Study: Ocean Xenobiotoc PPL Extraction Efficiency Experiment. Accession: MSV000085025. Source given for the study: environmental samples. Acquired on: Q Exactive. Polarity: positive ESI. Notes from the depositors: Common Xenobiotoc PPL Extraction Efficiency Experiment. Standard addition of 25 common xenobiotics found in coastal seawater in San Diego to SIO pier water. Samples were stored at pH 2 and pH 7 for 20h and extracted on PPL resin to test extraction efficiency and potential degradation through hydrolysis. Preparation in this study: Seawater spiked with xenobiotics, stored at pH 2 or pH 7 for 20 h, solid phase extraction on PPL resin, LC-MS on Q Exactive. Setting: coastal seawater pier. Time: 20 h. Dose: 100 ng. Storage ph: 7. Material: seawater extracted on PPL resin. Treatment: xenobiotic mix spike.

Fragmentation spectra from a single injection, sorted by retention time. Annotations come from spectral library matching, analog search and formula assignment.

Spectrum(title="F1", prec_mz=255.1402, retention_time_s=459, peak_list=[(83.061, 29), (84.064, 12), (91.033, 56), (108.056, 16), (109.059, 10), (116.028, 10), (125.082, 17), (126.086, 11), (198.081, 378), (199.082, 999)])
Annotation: No annotation.

Spectrum(title="F2", prec_mz=668.4364, retention_time_s=461, charge="1+", peak_list=[(88.040, 294, "C3H6NO2+"), (93.071, 103, "C7H9+"), (95.086, 113, "C7H11+"), (107.086, 157, "C8H11+"), (111.081, 99, "C7H11O+"), (119.086, 134, "C9H11+"), (121.102, 141), (133.102, 110), (147.117, 81, "C11H15+"), (198.081, 178), (254.143, 239), (298.202, 94, "C16H28NO4+"), (650.430, 130, "C36H60NO9+ (H2O lost)"), (668.438, 999, "C36H62NO10+ (precursor)")])
Annotation: Ion formula C36H62NO10+; adduct and structure open. Confidence 0.99.

Spectrum(title="F3", prec_mz=344.2065, retention_time_s=463, charge="1+", peak_list=[(109.101, 71, "C8H13+"), (137.096, 81, "C9H13O+"), (151.039, 80, "C8H7O3+"), (165.091, 570, "C10H13O2+"), (169.049, 143, "C8H9O4+"), (179.107, 318, "C11H15O2+"), (207.101, 732), (209.153, 92, "C13H21O2+"), (211.096, 86, "C11H15O4+"), (214.159, 527, "C15H20N+"), (225.112, 999, "C12H17O4+"), (229.182, 743, "C16H23N+•"), (253.107, 69), (309.169, 592)])
Annotation: Ion formula C17H30NO6+; adduct and structure open. Confidence 0.99.

Spectrum(title="F4", prec_mz=324.2166, retention_time_s=471, charge="1+", peak_list=[(95.050, 47, "C6H7O+"), (109.065, 529, "C7H9O+"), (109.102, 909, "C8H13+"), (127.112, 31), (137.096, 50, "C9H13O+"), (138.128, 27), (151.075, 999, "C9H11O2+"), (155.107, 39), (203.143, 38), (231.138, 55, "C15H19O2+ (C3H11NO2 lost)"), (233.117, 44), (271.169, 26), (289.179, 154), (307.189, 45)])
Annotation: Ion formula C18H30NO4+; adduct and structure open. Confidence 1.00.

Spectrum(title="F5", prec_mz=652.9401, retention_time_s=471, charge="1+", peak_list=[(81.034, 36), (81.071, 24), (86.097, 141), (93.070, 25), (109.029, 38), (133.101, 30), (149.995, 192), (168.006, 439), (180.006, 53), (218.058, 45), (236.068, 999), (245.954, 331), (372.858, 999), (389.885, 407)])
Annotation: No confident match or formula.

Spectrum(title="F6", prec_mz=265.1409, retention_time_s=474, charge="1+", peak_list=[(81.070, 61, "C6H9+"), (93.070, 48, "C7H9+"), (95.086, 80, "C7H11+"), (107.086, 51, "C8H11+"), (109.101, 54, "C8H13+"), (119.086, 52, "C9H11+"), (139.075, 195, "C8H11O2+"), (145.101, 48, "C11H13+"), (153.091, 130, "C9H13O2+"), (159.117, 48, "C12H15+"), (205.122, 79, "C13H17O2+ (H5NaO2 lost)"), (247.133, 46), (247.170, 78), (265.141, 999, "C13H22NaO4+ (precursor)")])
Annotation: Ion formula C13H22NaO4+; adduct and structure open. This ion alone may not settle the call. Confidence 0.98.

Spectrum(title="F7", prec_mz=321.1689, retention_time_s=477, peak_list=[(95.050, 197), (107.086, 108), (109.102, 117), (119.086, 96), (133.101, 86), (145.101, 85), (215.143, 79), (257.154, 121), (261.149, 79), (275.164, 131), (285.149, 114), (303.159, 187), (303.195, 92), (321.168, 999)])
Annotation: Not annotated.

Spectrum(title="F8", prec_mz=223.0964, retention_time_s=479, charge="1+", peak_list=[(93.070, 33), (95.086, 37), (107.086, 53, "C8H11+"), (121.101, 58), (135.117, 57, "C10H15+ (C2O4 lost)"), (149.023, 999, "C8H5O3+ (C4H10O lost)"), (149.096, 52, "C10H13O+ (C2H2O3 lost)"), (159.117, 33), (163.112, 62), (165.091, 33), (177.127, 42), (205.122, 51), (205.158, 30), (223.097, 126, "C12H15O4+ (precursor)")])
Annotation: Ion formula C12H15O4+; adduct and structure open. Class: Benzene and substituted derivatives. Confidence 1.00.

Spectrum(title="F9", prec_mz=577.3846, retention_time_s=481, charge="1+", peak_list=[(112.112, 18, "C7H14N+"), (121.101, 7), (170.154, 89, "C10H20NO+"), (177.091, 18, "C11H13O2+"), (280.228, 11, "C17H30NO2+"), (437.301, 104, "C24H41N2O5+"), (461.337, 14), (483.322, 8), (501.332, 13, "C29H45N2O5+ (C3H8O2 lost)"), (515.383, 9), (519.344, 9), (541.364, 46, "C32H49N2O5+ (2 H2O lost)"), (559.374, 269, "C32H51N2O6+ (H2O lost)"), (577.385, 999, "C32H53N2O7+ (precursor)")])
Annotation: Best ion formula, uncertain: C32H53N2O7+. Confidence 0.66.

Spectrum(title="F10", prec_mz=540.3528, retention_time_s=485, charge="1+", peak_list=[(83.050, 24), (87.044, 29), (88.076, 43, "C4H10NO+"), (97.065, 40), (98.097, 207, "C6H12N+"), (100.076, 27), (113.060, 93, "C6H9O2+"), (114.092, 22), (116.071, 267, "C5H10NO2+"), (116.107, 110, "C6H14NO+"), (123.080, 106, "C8H11O+"), (137.096, 23), (158.117, 999, "C8H16NO2+"), (233.153, 50, "C15H21O2+")])
Annotation: Ion formula C29H50NO8+; adduct and structure open. Class: Organooxygen compounds. Confidence 1.00.

Spectrum(title="F11", prec_mz=396.2376, retention_time_s=487, charge="1+", peak_list=[(83.050, 999, "C5H7O+"), (95.050, 150, "C6H7O+"), (95.086, 202, "C7H11+"), (97.065, 112, "C6H9O+"), (107.086, 139, "C8H11+"), (115.076, 125, "C6H11O2+"), (121.101, 121), (123.081, 159, "C8H11O+"), (139.112, 132, "C9H15O+"), (143.070, 102, "C7H11O3+"), (163.112, 112, "C11H15O+"), (165.091, 379, "C10H13O2+"), (179.143, 336, "C12H19O+"), (396.240, 140, "C21H34NO6+ (precursor)")])
Annotation: Ion formula C21H34NO6+; adduct and structure open. Confidence 1.00.

Spectrum(title="F12", prec_mz=263.1640, retention_time_s=490, charge="1+", peak_list=[(107.086, 75, "C8H11+"), (119.086, 99, "C9H11+"), (121.101, 72), (133.101, 90), (147.080, 109, "C10H11O+"), (159.117, 81, "C12H15+"), (161.096, 113, "C11H13O+"), (185.133, 72, "C14H17+ (C2H6O3 lost)"), (189.091, 98, "C12H13O2+ (C4H10O lost)"), (203.107, 115, "C13H15O2+ (C3H8O lost)"), (203.143, 109, "C14H19O+ (C2H4O2 lost)"), (207.101, 71), (245.153, 194, "C16H21O2+ (H2O lost)"), (263.164, 999, "C16H23O3+ (precursor)")])
Annotation: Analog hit: Damsin | C=C1C(=O)OC2C1CCC(C)C1CCC(=O)C12C | [M+H]+ | delta +14.0157 | +CH2. So [M+H]+ of C16H22O3. Likely change: one more CH2 (methylated form or homolog). The link is tentative.

Spectrum(title="F13", prec_mz=429.2483, retention_time_s=491, charge="1+", peak_list=[(83.050, 49, "C5H7O+"), (95.086, 34), (111.045, 34), (145.101, 31), (153.055, 59, "C8H9O3+"), (181.049, 133, "C9H9O4+"), (191.107, 90, "C12H15O2+"), (209.117, 555, "C12H17O3+"), (219.101, 60), (237.112, 999, "C13H17O4+"), (265.180, 39), (293.175, 280, "C17H25O4+"), (355.175, 83, "C18H27O7+ (C4H10O lost)"), (411.238, 274, "C22H35O7+ (H2O lost)")])
Annotation: Ion formula C22H37O8+; adduct and structure open. Confidence 0.98.

Spectrum(title="F14", prec_mz=253.1796, retention_time_s=493, charge="1+", peak_list=[(81.071, 506, "C6H9+"), (95.086, 500, "C7H11+"), (107.086, 458, "C8H11+"), (109.102, 480, "C8H13+"), (119.086, 477, "C9H11+"), (133.101, 602), (147.117, 473, "C11H15+"), (151.112, 510, "C10H15O+"), (175.112, 466, "C12H15O+ (C3H10O2 lost)"), (193.122, 538, "C12H17O2+ (C3H8O lost)"), (207.138, 920), (235.133, 503), (235.169, 723, "C15H23O2+ (H2O lost)"), (253.180, 999, "C15H25O3+ (precursor)")])
Annotation: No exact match. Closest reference: 5-hydroxyculmorin, CC1(C)C(O)CCC2(C)C3C(O)CC2(C)C(O)C31 ([M+H-H2O]+ 237.1849), shifted by +15.9949 (+O). Ion formula C15H25O3+. The formula is firmer than the structure.

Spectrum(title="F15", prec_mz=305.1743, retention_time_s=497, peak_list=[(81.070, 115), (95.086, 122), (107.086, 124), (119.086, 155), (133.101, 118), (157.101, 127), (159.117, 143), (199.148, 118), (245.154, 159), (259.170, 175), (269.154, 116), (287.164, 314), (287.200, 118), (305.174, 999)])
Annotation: Not annotated.

Spectrum(title="F16", prec_mz=668.4364, retention_time_s=500, charge="1+", peak_list=[(85.065, 64, "C5H9O+"), (88.040, 325, "C3H6NO2+"), (93.070, 81, "C7H9+"), (95.086, 67, "C7H11+"), (107.086, 134, "C8H11+"), (111.081, 80, "C7H11O+"), (119.086, 87, "C9H11+"), (121.101, 136), (155.107, 66, "C9H15O2+"), (175.148, 67, "C13H19+"), (280.190, 95), (298.201, 98, "C16H28NO4+"), (650.426, 161, "C36H60NO9+ (H2O lost)"), (668.437, 999, "C36H62NO10+ (precursor)")])
Annotation: Ion formula C36H62NO10+; adduct and structure open. Confidence 0.99.

Spectrum(title="F17", prec_mz=332.2064, retention_time_s=502, charge="1+", peak_list=[(85.065, 228, "C5H9O+"), (91.055, 121, "C7H7+"), (95.050, 82, "C6H7O+"), (135.044, 82, "C8H7O2+"), (149.096, 77, "C10H13O+"), (167.070, 113, "C9H11O3+"), (191.107, 247), (205.122, 109, "C13H17O2+"), (223.133, 339, "C13H19O3+"), (233.117, 320, "C14H17O3+ (C2H13NO3 lost)"), (248.164, 245, "C15H22NO2+ (CH8O4 lost)"), (251.128, 290, "C14H19O4+ (C2H11NO2 lost)"), (251.200, 68), (265.143, 999, "C15H21O4+ (CH9NO2 lost)")])
Annotation: Ion formula C16H30NO6+; adduct and structure open. Confidence 1.00.

Spectrum(title="F18", prec_mz=554.4048, retention_time_s=507, charge="1+", peak_list=[(95.085, 80), (110.095, 36), (138.091, 36, "C8H12NO+"), (156.102, 148, "C8H14NO2+"), (238.180, 109, "C14H24NO2+"), (294.206, 61, "C17H28NO3+"), (312.217, 138, "C17H30NO4+"), (444.347, 86, "C28H46NO3+"), (462.358, 80, "C28H48NO4+ (C3H8O3 lost)"), (480.369, 60, "C28H50NO5+ (C3H6O2 lost)"), (500.373, 66), (518.384, 177, "C31H52NO5+ (2 H2O lost)"), (536.395, 213, "C31H54NO6+ (H2O lost)"), (554.405, 999, "C31H56NO7+ (precursor)")])
Annotation: Ion formula C31H56NO7+; adduct and structure open. Confidence 0.91.

Spectrum(title="F19", prec_mz=349.1994, retention_time_s=509, charge="1+", peak_list=[(107.086, 72, "C8H11+"), (109.102, 64, "C8H13+"), (119.086, 78, "C9H11+"), (121.101, 60), (133.101, 76), (153.016, 72), (157.101, 60, "C12H13+"), (159.117, 60, "C12H15+"), (171.117, 58, "C13H15+"), (271.170, 63), (285.185, 86, "C19H25O2+ (CH2O2 + H2O lost)"), (313.180, 81, "C20H25O3+ (2 H2O lost)"), (331.191, 136, "C20H27O4+ (H2O lost)"), (349.199, 999, "C20H29O5+ (precursor)")])
Annotation: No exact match. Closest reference: 3,8,12,16-tetramethyl-7,18-dioxatricyclo[13.3.0.06,8]octadeca-2,11,15-trien-17-one, CC1=CCCC2(C)OC2CCC(C)=CC2OC(=O)C(C)=C2CC1 ([M+H]+ 317.2111), shifted by +31.9898 (+O2). Formula C20H28O5, [M+H]+. The scaffold is a hypothesis.

Spectrum(title="F20", prec_mz=559.3741, retention_time_s=509, charge="1+", peak_list=[(81.071, 21, "C6H9+"), (93.071, 30, "C7H9+"), (95.050, 22, "C6H7O+"), (95.086, 38, "C7H11+"), (109.065, 21, "C7H9O+"), (109.102, 21, "C8H13+"), (117.091, 45, "C6H13O2+"), (119.086, 28, "C9H11+"), (121.102, 26), (177.091, 21, "C11H13O2+"), (198.150, 21, "C11H20NO2+"), (523.356, 29, "C32H47N2O4+ (2 H2O lost)"), (541.365, 165, "C32H49N2O5+ (H2O lost)"), (559.375, 999, "C32H51N2O6+ (precursor)")])
Annotation: Best ion formula, uncertain: C32H51N2O6+. Confidence 0.60.

Spectrum(title="F21", prec_mz=413.2534, retention_time_s=523, charge="1+", peak_list=[(81.070, 54, "C6H9+"), (83.050, 105, "C5H7O+"), (85.029, 999, "C4H5O2+"), (95.086, 65, "C7H11+"), (107.086, 57, "C8H11+"), (119.086, 76, "C9H11+"), (145.101, 61, "C11H13+"), (161.096, 95, "C11H13O+"), (175.112, 323, "C12H15O+"), (203.107, 123, "C13H15O2+"), (219.086, 134, "C9H15O6+"), (221.117, 859, "C13H17O3+"), (277.180, 96, "C17H25O3+"), (395.243, 568, "C22H35O6+ (H2O lost)")])
Annotation: Best ion formula, uncertain: C22H37O7+. Confidence 0.80.

Spectrum(title="F22", prec_mz=330.2272, retention_time_s=526, charge="1+", peak_list=[(85.065, 187, "C5H9O+"), (101.024, 193, "C4H5O3+"), (165.055, 208, "C9H9O3+"), (179.107, 219, "C11H15O2+"), (183.065, 202), (193.122, 452), (221.117, 562), (239.128, 829), (245.153, 145, "C16H21O2+ (CH11NO3 lost)"), (249.185, 316, "C16H25O2+ (CH7NO3 lost)"), (263.164, 311, "C16H23O3+ (CH9NO2 lost)"), (267.195, 999, "C16H27O3+ (CH5NO2 lost)"), (277.180, 309, "C17H25O3+ (2 H2O + NH3 lost)"), (295.190, 796, "C17H27O4+ (H2O + NH3 lost)")])
Annotation: Ion C17H32NO5+, likely [M+NH4]+ of C17H28O5; structure open. Confidence 0.94.

Spectrum(title="F23", prec_mz=241.1796, retention_time_s=527, charge="1+", peak_list=[(81.070, 196, "C6H9+"), (93.070, 134, "C7H9+"), (95.086, 201, "C7H11+"), (107.086, 239, "C8H11+"), (121.101, 311), (147.117, 525, "C11H15+ (C3H10O3 lost)"), (153.127, 324, "C10H17O+ (C4H8O2 lost)"), (163.148, 377, "C12H19+ (C2H6O3 lost)"), (165.127, 175, "C11H17O+ (C3H8O2 lost)"), (177.164, 346, "C13H21+ (CH2O2 + H2O lost)"), (187.148, 227, "C14H19+ (3 H2O lost)"), (195.174, 142, "C13H23O+ (CH2O2 lost)"), (205.159, 595, "C14H21O+ (2 H2O lost)"), (223.169, 999, "C14H23O2+ (H2O lost)")])
Annotation: Ion C14H25O3+, likely [M+H]+ of C14H24O3; structure open. Confidence 0.94.

Spectrum(title="F24", prec_mz=295.1901, retention_time_s=528, charge="1+", peak_list=[(83.086, 290, "C6H11+"), (101.024, 429, "C4H5O3+"), (133.101, 430), (137.060, 496, "C8H9O2+"), (165.055, 510, "C9H9O3+"), (175.112, 323, "C12H15O+"), (179.107, 496, "C11H15O2+"), (183.065, 385, "C9H11O4+"), (193.122, 999, "C12H17O2+"), (221.117, 616, "C13H17O3+ (C4H10O lost)"), (239.128, 451, "C13H19O4+ (C4H8 lost)"), (249.185, 316, "C16H25O2+ (CH2O2 lost)"), (267.195, 698, "C16H27O3+ (CO lost)"), (277.180, 327, "C17H25O3+ (H2O lost)")])
Annotation: Ion formula C17H27O4+; adduct and structure open. Confidence 0.99. Possibly an in-source product of F22.

Spectrum(title="F25", prec_mz=311.1846, retention_time_s=531, charge="1+", peak_list=[(101.060, 408, "C5H9O2+"), (129.055, 417, "C6H9O3+"), (137.096, 456, "C9H13O+"), (181.086, 558, "C10H13O3+"), (183.117, 513, "C14H15+"), (191.107, 571, "C12H15O2+"), (201.127, 867, "C14H17O+"), (209.117, 414), (233.154, 391, "C15H21O2+ (C2H6O3 lost)"), (237.112, 999, "C13H17O4+ (C4H10O lost)"), (247.169, 504, "C16H23O2+ (CH2O2 + H2O lost)"), (249.183, 456), (275.164, 859, "C17H23O3+ (2 H2O lost)"), (293.175, 632, "C17H25O4+ (H2O lost)")])
Annotation: Ion formula C17H27O5+; adduct and structure open. Confidence 0.99.

Spectrum(title="F26", prec_mz=229.1432, retention_time_s=534, charge="1+", peak_list=[(81.070, 291, "C6H9+"), (91.055, 134, "C7H7+"), (95.086, 112, "C7H11+"), (105.070, 201, "C8H9+"), (119.086, 200, "C9H11+"), (121.101, 128), (123.117, 245, "C9H15+"), (133.101, 118), (147.117, 999, "C11H15+ (CH6O4 lost)"), (157.101, 190, "C12H13+ (H8O4 lost)"), (165.127, 429, "C11H17O+ (CH2O2 + H2O lost)"), (175.112, 222, "C12H15O+ (3 H2O lost)"), (211.132, 133), (229.143, 795, "C12H21O4+ (precursor)")])
Annotation: C12H20O4, [M+H]+: FA 12:2;O2 or an isomer (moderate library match). Compound class: fatty acid.

Spectrum(title="F27", prec_mz=275.1638, retention_time_s=539, charge="1+", peak_list=[(121.101, 144), (149.096, 735, "C10H13O+"), (159.117, 218, "C12H15+"), (175.112, 138, "C12H15O+"), (187.112, 190, "C13H15O+ (C4H8O2 lost)"), (187.148, 182, "C14H19+ (C3H4O3 lost)"), (199.148, 146), (201.164, 387, "C15H21+ (C2H2O3 lost)"), (215.143, 267, "C15H19O+ (C2H4O2 lost)"), (219.102, 188), (229.159, 837, "C16H21O+ (CH2O2 lost)"), (233.117, 156), (257.153, 428, "C17H21O2+ (H2O lost)"), (275.164, 999, "C17H23O3+ (precursor)")])
Annotation: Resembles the [M+H]+ spectrum of 1,2-Dihydro-alpha-santonin (CC1=C2C3OC(=O)C(C)C3CCC2(C)CCC1=O, m/z 249.1485); the precursor differs by +C2H2. Ion C17H23O3+, neutral C17H22O3. Treat the relationship as a lead only.

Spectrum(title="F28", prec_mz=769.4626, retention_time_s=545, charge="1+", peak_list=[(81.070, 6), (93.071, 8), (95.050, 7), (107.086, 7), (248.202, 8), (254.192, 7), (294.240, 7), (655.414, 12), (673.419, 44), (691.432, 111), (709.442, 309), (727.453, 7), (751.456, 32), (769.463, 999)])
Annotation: Unassigned.

Spectrum(title="F29", prec_mz=323.2214, retention_time_s=548, charge="1+", peak_list=[(81.070, 406, "C6H9+"), (91.055, 438, "C7H7+"), (93.070, 465, "C7H9+"), (105.070, 450, "C8H9+"), (107.086, 399, "C8H11+"), (119.086, 461, "C9H11+"), (121.101, 708), (131.086, 405, "C10H11+"), (133.101, 999), (135.117, 473, "C10H15+"), (147.117, 719, "C11H15+"), (213.164, 824, "C16H21+"), (231.174, 846, "C16H23O+ (C3H8O3 lost)"), (323.221, 866, "C19H31O4+ (precursor)")])
Annotation: Ion formula C19H31O4+; adduct and structure open. Confidence 1.00.

Spectrum(title="F30", prec_mz=295.1901, retention_time_s=548, charge="1+", peak_list=[(119.086, 139, "C9H11+"), (133.101, 410), (137.060, 213, "C8H9O2+"), (149.023, 845, "C8H5O3+"), (161.096, 157, "C11H13O+"), (175.112, 232, "C12H15O+"), (179.107, 305, "C11H15O2+"), (193.122, 123, "C12H17O2+"), (203.107, 134), (221.117, 539, "C13H17O3+ (C4H10O lost)"), (231.174, 126, "C16H23O+ (CH2O2 + H2O lost)"), (249.185, 256, "C16H25O2+ (CH2O2 lost)"), (277.180, 999, "C17H25O3+ (H2O lost)"), (295.191, 369, "C17H27O4+ (precursor)")])
Annotation: Ion C17H27O4+, likely [M+H]+ of C17H26O4; structure open. Confidence 0.94.
Possible structures for C17H26O4 [M+H]+ (probability): CC(C)(C)C1=CC(O)(CCC(=O)O)C=C(C(C)(C)C)C1=O 0.15; something else 0.85

Spectrum(title="F31", prec_mz=554.3683, retention_time_s=549, charge="1+", peak_list=[(83.050, 26), (87.044, 38), (88.076, 46, "C4H10NO+"), (98.097, 233, "C6H12N+"), (100.076, 31), (113.060, 101, "C6H9O2+"), (114.092, 23), (116.071, 296, "C5H10NO2+"), (116.107, 156, "C6H14NO+"), (123.080, 49, "C8H11O+"), (158.117, 999, "C8H16NO2+"), (177.127, 10), (289.179, 19), (522.342, 16)])
Annotation: Ion formula C30H52NO8+; adduct and structure open. Class: Organooxygen compounds. Confidence 0.98.

Spectrum(title="F32", prec_mz=329.2317, retention_time_s=553, charge="1+", peak_list=[(81.070, 703, "C6H9+"), (91.055, 379, "C7H7+"), (95.086, 721, "C7H11+"), (109.102, 531, "C8H13+"), (121.101, 255), (123.117, 310, "C9H15+"), (133.101, 247), (135.117, 329, "C10H15+"), (139.075, 249, "C8H11O2+"), (229.195, 302, "C17H25+"), (247.206, 379, "C17H27O+ (CH6O4 lost)"), (265.216, 912, "C17H29O2+ (CH2O2 + H2O lost)"), (275.200, 792, "C18H27O2+ (3 H2O lost)"), (293.211, 999, "C18H29O3+ (2 H2O lost)")])
Annotation: Ion formula C18H33O5+; adduct and structure open. Confidence 1.00.

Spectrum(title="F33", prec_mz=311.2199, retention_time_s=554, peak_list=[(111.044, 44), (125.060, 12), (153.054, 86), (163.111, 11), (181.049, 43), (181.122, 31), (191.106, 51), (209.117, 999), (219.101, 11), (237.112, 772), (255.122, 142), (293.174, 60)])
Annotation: No confident match or formula.
